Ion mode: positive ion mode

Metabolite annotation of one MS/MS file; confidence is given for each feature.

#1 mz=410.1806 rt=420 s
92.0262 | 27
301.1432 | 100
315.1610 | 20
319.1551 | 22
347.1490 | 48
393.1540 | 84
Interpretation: Ion C20H28NO8+, likely [M+NH4]+ of C20H24O8; structure open.
Annotated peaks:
393.1540 C20H25O8+
347.1490 C19H23O6+
319.1551 C18H23O5+
301.1432 C18H21O4+
92.0262 C6H4O+•
Structure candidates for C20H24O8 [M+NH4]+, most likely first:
CC1C(=O)OC2CC34C5CC(C(C)(C)C)C36C(OC(=O)C6O)OC4(C(=O)O5)C21, p=0.09
CC1C(=O)OC2CC34C5CC(C(C)(C)C)C36CC(=O)OC6OC4(C(=O)O5)C21O, p=0.07
CC1C(C)C23C(OC(=O)C2O)OC24C(=O)OC1C32C(C)C1OC(=O)C(C)C14C, p=0.05
CC1C(=O)OC2C1C13OC4OC(=O)CC45C(C(C)(C)C)CC(OC1=O)C35C2O, p=0.03
not listed, p=0.76

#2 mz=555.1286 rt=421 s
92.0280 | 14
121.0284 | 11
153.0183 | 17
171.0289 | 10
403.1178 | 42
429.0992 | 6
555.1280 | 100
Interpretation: Ion C31H23O10+, likely [M+H]+ of C31H22O10; structure open. Class: Flavonoids.
Annotated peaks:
555.1280 C31H23O10+ (precursor)
403.1178 C24H19O6+
171.0289 C7H7O5+
153.0183 C7H5O4+
121.0284 C7H5O2+

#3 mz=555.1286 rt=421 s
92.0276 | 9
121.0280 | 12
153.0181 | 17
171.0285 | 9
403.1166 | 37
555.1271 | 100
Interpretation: Ion C31H23O10+, likely [M+H]+ of C31H22O10; structure open. Class: Flavonoids.
Annotated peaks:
555.1271 C31H23O10+ (precursor)
403.1166 C24H19O6+
171.0285 C7H7O5+
153.0181 C7H5O4+
121.0280 C7H5O2+
